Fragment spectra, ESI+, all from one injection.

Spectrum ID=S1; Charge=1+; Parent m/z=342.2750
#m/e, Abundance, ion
255.170, 999, C13H23N2O3+ loss of C5H13N
198.149, 478, C11H20NO2+ loss of C7H16N2O
314.280, 307, C17H36N3O2+ loss of CO
324.265, 306, C18H34N3O2+ loss of H2O
170.154, 47, C10H20NO+ loss of C8H16N2O2
145.134, 46, C7H17N2O+ loss of C11H19NO2
128.107, 37, 
256.174, 31, 
227.176, 29, 
254.187, 26, 
$$$$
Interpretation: Likely formula C18H35N3O3 ([M+H]+, ion C18H36N3O3+). Class: Carboxylic acids and derivatives. Estimated probability 0.99. tR 50.3 min.

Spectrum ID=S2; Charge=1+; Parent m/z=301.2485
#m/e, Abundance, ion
214.144, 999, C11H20NO3+ loss of C5H13N
198.149, 834, C11H20NO2+ loss of C5H13NO
283.238, 214, C16H31N2O2+ loss of H2O
196.133, 141, 
301.249, 61, C16H33N2O3+ (precursor)
170.154, 33, 
$$$$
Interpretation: Likely formula C16H32N2O3 ([M+H]+, ion C16H33N2O3+). Estimated probability 0.96. tR 46.0 min.

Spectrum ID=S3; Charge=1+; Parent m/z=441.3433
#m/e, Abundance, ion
424.317, 999, C23H42N3O4+ loss of NH3
423.333, 290, C23H43N4O3+ loss of H2O
354.239, 276, C18H32N3O4+ loss of C5H13N
337.212, 265, 
441.344, 245, C23H45N4O4+ (precursor)
244.202, 188, C12H26N3O2+ loss of C11H19NO2
314.280, 147, C17H36N3O2+ loss of C6H9NO2
198.149, 66, C11H20NO2+
336.228, 65, 
297.254, 49, C17H33N2O2+ loss of C6H12N2O2
210.149, 34, 
227.175, 33, 
406.307, 23, 
$$$$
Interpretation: Likely formula C23H44N4O4 ([M+H]+, ion C23H45N4O4+). Estimated probability 0.99. tR 49.7 min.

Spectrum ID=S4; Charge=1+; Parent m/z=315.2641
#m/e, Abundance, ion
228.159, 999, C12H22NO3+ loss of C5H13N
198.149, 934, C11H20NO2+ loss of C6H15NO
210.149, 179, 
297.254, 108, C17H33N2O2+ loss of H2O
297.217, 104, 
298.201, 73, 
315.264, 61, C17H35N2O3+ (precursor)
170.154, 56, C10H20NO+ loss of C7H15NO2
280.191, 21, 
$$$$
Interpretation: Likely formula C17H34N2O3 ([M+H]+, ion C17H35N2O3+). Class: Fatty Acyls. Estimated probability 0.94. tR 51.3 min.
Structure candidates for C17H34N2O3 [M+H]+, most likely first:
- CCCCCNC(=O)CCCCC(=O)NCCCCCCO (in silico): 0.17
- other: 0.83

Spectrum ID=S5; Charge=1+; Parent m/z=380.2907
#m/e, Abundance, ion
293.186, 999, C16H25N2O3+ loss of C5H13N
362.280, 406, C21H36N3O2+ loss of H2O
380.291, 205, C21H38N3O3+ (precursor)
183.149, 202, C10H19N2O+ loss of C11H19NO2
166.123, 159, C10H16NO+
198.149, 151, C11H20NO2+ loss of C10H18N2O
292.202, 42, C16H26N3O2+ loss of C5H12O
361.285, 37, 
275.175, 26, 
170.154, 24, 
$$$$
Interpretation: Likely formula C21H37N3O3 ([M+H]+, ion C21H38N3O3+). Estimated probability 0.98. tR 50.2 min.

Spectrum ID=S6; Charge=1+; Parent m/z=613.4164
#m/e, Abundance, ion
595.410, 999, C31H55N4O7+ loss of H2O
337.214, 281, 
581.395, 237, C30H53N4O7+ loss of CH4O
369.241, 222, C19H33N2O5+
613.421, 201, C31H57N4O8+ (precursor)
563.384, 196, C30H51N4O6+ loss of CH6O2
596.413, 126, 
355.225, 109, C18H31N2O5+
453.347, 104, 
210.150, 77, C12H20NO2+
454.330, 70, 
468.346, 66, 
577.400, 63, C31H53N4O6+ loss of 2 H2O
436.320, 55, 
435.336, 54, 
259.203, 42, C13H27N2O3+
336.230, 41, 
485.373, 33, 
582.398, 26, 
467.362, 25, 
551.206, 24, 
$$$$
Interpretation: Likely formula C31H56N4O8 ([M+H]+, ion C31H57N4O8+). Class: Fatty Acyls. Estimated probability 0.97. tR 51.8 min.
Structure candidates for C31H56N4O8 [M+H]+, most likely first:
- COC(=O)CCCCC(=O)NCCCCCCNC(=O)CCCCC(=O)NCCCCCCNC(=O)CCCCC(=O)O (in silico): 0.16
- other: 0.84

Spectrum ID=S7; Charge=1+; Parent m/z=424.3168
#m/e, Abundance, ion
337.212, 999, C18H29N2O4+ loss of C5H13N
424.317, 375, C23H42N3O4+ (precursor)
198.149, 319, C11H20NO2+
210.149, 301, C12H20NO2+
336.228, 301, C18H30N3O3+ loss of C5H12O
406.306, 198, C23H40N3O3+ loss of H2O
297.254, 185, C17H33N2O2+ loss of C6H9NO2
227.175, 93, C12H23N2O2+ loss of C11H19NO2
209.165, 68, C12H21N2O+
170.154, 63, C10H20NO+
228.159, 57, C12H22NO3+ loss of C11H20N2O
226.191, 48, C12H24N3O+ loss of C11H18O3
354.239, 32, 
405.322, 29, 
$$$$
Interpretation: Likely formula C23H41N3O4 ([M+H]+, ion C23H42N3O4+). Estimated probability 0.87. tR 49.4 min.

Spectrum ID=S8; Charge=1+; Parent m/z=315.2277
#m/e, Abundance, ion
198.149, 999, C11H20NO2+ loss of C5H11NO2
228.123, 218, C11H18NO4+ loss of C5H13N
315.228, 191, C16H31N2O4+ (precursor)
100.076, 118, C5H10NO+
297.217, 111, C16H29N2O3+ loss of H2O
170.154, 78, C10H20NO+ loss of C6H11NO3
210.113, 31, 
$$$$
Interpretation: Likely formula C16H30N2O4 ([M+H]+, ion C16H31N2O4+). Estimated probability 0.94. tR 46.8 min.
Structure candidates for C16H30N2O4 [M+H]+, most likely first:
- CCCCCNC(=O)CCCCC(=O)NCCCCC(=O)O (in silico): 0.11
- other: 0.89

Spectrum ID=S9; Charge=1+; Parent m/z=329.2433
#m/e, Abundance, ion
198.149, 999, C11H20NO2+ loss of C6H13NO2
242.139, 363, C12H20NO4+ loss of C5H13N
329.244, 162, C17H33N2O4+ (precursor)
114.091, 159, C6H12NO+
311.233, 140, C17H31N2O3+ loss of H2O
170.154, 94, C10H20NO+ loss of C7H13NO3
224.128, 59, 
$$$$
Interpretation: Likely formula C17H32N2O4 ([M+H]+, ion C17H33N2O4+). Class: Fatty Acyls. Estimated probability 0.95. tR 52.0 min.
Structure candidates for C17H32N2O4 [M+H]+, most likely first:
- CCCCCNC(=O)CCCCC(=O)NCCCCCC(=O)O (in silico): 0.21
- other: 0.79

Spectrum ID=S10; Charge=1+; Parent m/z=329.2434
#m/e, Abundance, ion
198.149, 999, C11H20NO2+ loss of C6H13NO2
242.139, 364, C12H20NO4+ loss of C5H13N
199.152, 211, 
114.091, 137, C6H12NO+
311.233, 132, C17H31N2O3+ loss of H2O
243.142, 75, 
170.154, 50, C10H20NO+ loss of C7H13NO3
224.128, 41, 
312.237, 37, 
$$$$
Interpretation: Likely formula C17H32N2O4 ([M+H]+, ion C17H33N2O4+). Class: Fatty Acyls. Estimated probability 0.94. tR 51.6 min.

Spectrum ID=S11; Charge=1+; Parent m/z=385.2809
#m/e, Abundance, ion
298.176, 999, C14H24N3O4+ loss of C5H13N
198.149, 451, C11H20NO2+ loss of C8H17N3O2
367.271, 178, C19H35N4O3+ loss of H2O
368.077, 126, 
170.154, 70, C10H20NO+
171.113, 41, C8H15N2O2+
255.170, 34, 
297.192, 21, 
188.139, 21, 
$$$$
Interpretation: Tentative composition C19H37N4O4+. Estimated probability 0.69. tR 51.6 min.
Structure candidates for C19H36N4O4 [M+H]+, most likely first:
- CC(=O)NC(CC(C)C)C(=O)NC(C(=O)NC(C=O)CCCCN)C(C)C: 0.10
- CC(C)CCNC(=O)C(CC(C)C)NC(=O)C1OC1C(=O)NCCCCN (in silico): 0.04
- other: 0.86

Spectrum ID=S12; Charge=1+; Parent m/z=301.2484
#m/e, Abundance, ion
214.144, 999, C11H20NO3+ loss of C5H13N
198.149, 867, C11H20NO2+ loss of C5H13NO
283.238, 184, C16H31N2O2+ loss of H2O
301.249, 140, C16H33N2O3+ (precursor)
196.133, 134, 
170.154, 40, 
$$$$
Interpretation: Likely formula C16H32N2O3 ([M+H]+, ion C16H33N2O3+). Estimated probability 0.96. tR 46.5 min.

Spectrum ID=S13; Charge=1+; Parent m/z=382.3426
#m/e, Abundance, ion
382.343, 999, C22H44N3O2+ (precursor)
314.280, 222, C17H36N3O2+ loss of C5H8
198.149, 132, C11H20NO2+ loss of C11H24N2
168.175, 85, C11H22N+
209.165, 69, C12H21N2O+ loss of C10H23NO
295.238, 47, C17H31N2O2+ loss of C5H13N
170.154, 41, C10H20NO+
227.176, 36, C12H23N2O2+ loss of C10H21N
185.201, 25, C11H25N2+ loss of C11H19NO2
337.212, 22, 
296.270, 17, C17H34N3O+ loss of C5H10O
210.149, 11, C12H20NO2+ loss of C10H24N2
373.265, 7, 
350.066, 7, 
277.228, 6, 
354.239, 6, 
364.332, 6, 
166.159, 5, 
$$$$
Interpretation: Likely formula C22H43N3O2 ([M+H]+, ion C22H44N3O2+). Estimated probability 0.91. tR 47.6 min.

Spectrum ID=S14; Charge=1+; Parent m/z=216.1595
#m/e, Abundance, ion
198.149, 999, C11H20NO2+ loss of H2O
184.133, 424, C10H18NO2+ loss of CH4O
199.152, 172, 
$$$$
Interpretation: Likely formula C11H21NO3 ([M+H]+, ion C11H22NO3+). Estimated probability 0.82. tR 48.2 min.

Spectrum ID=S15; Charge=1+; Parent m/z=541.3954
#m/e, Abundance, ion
523.386, 999, C28H51N4O5+ loss of H2O
541.397, 206, C28H53N4O6+ (precursor)
297.218, 193, C16H29N2O3+
337.213, 165, C18H29N2O4+
355.223, 115, C18H31N2O5+ loss of C10H22N2O
201.103, 109, C12H13N2O+
454.328, 76, C24H44N3O5+ loss of C4H9NO
453.344, 75, C24H45N4O4+ loss of C4H8O2
505.376, 64, C28H49N4O4+ loss of 2 H2O
210.149, 50, C12H20NO2+
396.323, 48, C22H42N3O3+ loss of C6H11NO3
523.116, 43, 
435.334, 42, C24H43N4O3+ loss of C4H10O3
436.318, 33, 
228.160, 30, 
413.349, 22, 
$$$$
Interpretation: Likely formula C28H52N4O6 ([M+H]+, ion C28H53N4O6+). Class: Fatty Acyls. Estimated probability 0.98. tR 48.9 min.

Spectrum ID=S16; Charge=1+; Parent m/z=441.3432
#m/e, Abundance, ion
424.319, 999, C23H42N3O4+ loss of NH3
441.346, 394, C23H45N4O4+ (precursor)
337.214, 336, 
354.241, 322, C18H32N3O4+ loss of C5H13N
423.336, 304, C23H43N4O3+ loss of H2O
244.203, 235, 
314.282, 191, 
198.150, 98, C11H20NO2+
336.230, 91, 
210.150, 68, C12H20NO2+
297.255, 68, C17H33N2O2+ loss of C6H12N2O2
425.323, 50, 
227.177, 48, C12H23N2O2+
406.309, 32, 
209.166, 24, 
228.161, 21, 
$$$$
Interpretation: Likely formula C23H44N4O4 ([M+H]+, ion C23H45N4O4+). Estimated probability 0.99. tR 49.1 min.

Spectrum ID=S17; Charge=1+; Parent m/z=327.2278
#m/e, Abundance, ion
198.149, 999, C11H20NO2+ loss of C6H11NO2
240.123, 863, C12H18NO4+ loss of C5H13N
327.228, 399, C17H31N2O4+ (precursor)
309.217, 129, C17H29N2O3+ loss of H2O
170.154, 111, C10H20NO+ loss of C7H11NO3
222.113, 48, 
210.149, 46, C12H20NO2+ loss of C5H11NO2
209.165, 35, 
308.270, 34, 
227.176, 22, 
239.139, 21, 
$$$$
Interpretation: Tentative composition C17H31N2O4+. Estimated probability 0.69. tR 47.7 min.

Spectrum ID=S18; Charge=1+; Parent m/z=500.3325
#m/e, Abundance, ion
369.239, 999, C19H33N2O5+ loss of C6H13NO2
337.213, 606, C18H29N2O4+ loss of C7H17NO3
468.307, 441, C24H42N3O6+ loss of CH4O
482.323, 342, C25H44N3O6+ loss of H2O
259.202, 251, C13H27N2O3+
355.223, 166, C18H31N2O5+ loss of C7H15NO2
210.149, 110, C12H20NO2+
340.260, 72, C18H34N3O3+ loss of C7H12O4
242.175, 58, C13H24NO3+
500.333, 58, C25H46N3O7+ (precursor)
341.244, 52, C18H33N2O4+ loss of C7H13NO3
228.160, 44, C12H22NO3+
227.176, 41, C12H23N2O2+
450.297, 35, 
242.139, 30, 
209.165, 24, 
$$$$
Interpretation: Likely formula C25H45N3O7 ([M+H]+, ion C25H46N3O7+). Class: Fatty Acyls. Estimated probability 0.99. tR 48.7 min.

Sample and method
Source given for the study: environmental samples
Instrument: LTQ Orbitrap Velos Pro
Setting: Alex Branch stream
Treatment: DBNPA biocide
Health: hydraulic fracturing impacted
Time: day 0
Microcosm type: abiotic
Material: stream water
Project: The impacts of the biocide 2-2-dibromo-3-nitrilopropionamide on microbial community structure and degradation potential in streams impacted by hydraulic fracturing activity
